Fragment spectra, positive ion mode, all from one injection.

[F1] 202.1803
productMz:44.048 h:177 ann:C2H6N+; productMz:57.071 h:101 ann:C4H9+; productMz:62.061 h:349 ann:C2H8NO+; productMz:81.069 h:66 ann:C6H9+; productMz:84.083 h:153; productMz:85.065 h:179 ann:C5H9O+; productMz:102.095 h:999; productMz:123.114 h:67; productMz:202.180 h:88 ann:precursor
What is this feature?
Neutral formula C11H23NO2 ([M+H]+); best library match 4-Hydroxy-1-(2-hydroxyethyl)-2,2,6,6-tetramethylpiperidine, SMILES CC1(C)CC(O)CC(C)(C)N1CCO. A positional isomer or stereoisomer could give the same spectrum. Observed at 1.9 min.

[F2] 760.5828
productMz:184.073 h:663 ann:C5H15NO4P+; productMz:760.584 h:999
What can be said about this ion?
Likely formula C42H82NO8P ([M+H]+, ion C42H83NO8P+). Class: Glycerophospholipids. Estimated probability 0.96. Observed at 2.1 min.

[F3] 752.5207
productMz:146.980 h:66; productMz:184.065 h:132; productMz:184.080 h:66; productMz:203.171 h:66; productMz:361.275 h:132 ann:C23H37O3+; productMz:363.300 h:66; productMz:387.275 h:66; productMz:387.302 h:66; productMz:388.268 h:66; productMz:389.296 h:66; productMz:392.282 h:66 ann:C23H38NO4+; productMz:569.436 h:132; productMz:569.459 h:132; productMz:569.483 h:132; productMz:611.494 h:66; productMz:611.550 h:132 ann:C38H76O3P+; productMz:693.443 h:330 ann:C37H67NaO8P+; productMz:693.469 h:198; productMz:709.499 h:66; productMz:730.459 h:66; productMz:730.497 h:66; productMz:730.527 h:198; productMz:730.561 h:132; productMz:752.518 h:999 ann:precursor
Annotation?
Likely formula C40H76NO8P ([M+Na]+, ion C40H76NNaO8P+). Class: Glycerophospholipids. Another ion of the same compound would help confirm this. Estimated probability 0.91. Observed at 2.1 min.

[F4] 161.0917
productMz:41.038 h:56 ann:C3H5+; productMz:56.049 h:190 ann:C3H6N+; productMz:84.043 h:999 ann:C4H6NO+
Identity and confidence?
Likely formula C6H12N2O3 ([M+H]+, ion C6H13N2O3+). Estimated probability 0.95. Observed at 1.7 min.
Structure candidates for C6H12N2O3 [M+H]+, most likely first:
Methyl 2,5-diamino-5-oxopentanoate, COC(=O)C(N)CCC(N)=O: 0.12
other: 0.88

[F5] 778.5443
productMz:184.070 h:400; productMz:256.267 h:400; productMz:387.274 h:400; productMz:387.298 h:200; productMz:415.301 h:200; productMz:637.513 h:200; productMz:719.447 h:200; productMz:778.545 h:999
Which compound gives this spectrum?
No confident match or formula. Observed at 1.7 min.

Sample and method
Source: Homo sapiens
Mass spectrometer: ABI Sciex 6600 TripleTOF
Study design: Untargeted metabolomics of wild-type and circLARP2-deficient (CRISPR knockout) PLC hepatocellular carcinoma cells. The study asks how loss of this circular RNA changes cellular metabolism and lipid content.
Material: Cultured cells
Strain: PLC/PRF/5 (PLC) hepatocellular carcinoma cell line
Genotype: circLARP2 knockout
Sample: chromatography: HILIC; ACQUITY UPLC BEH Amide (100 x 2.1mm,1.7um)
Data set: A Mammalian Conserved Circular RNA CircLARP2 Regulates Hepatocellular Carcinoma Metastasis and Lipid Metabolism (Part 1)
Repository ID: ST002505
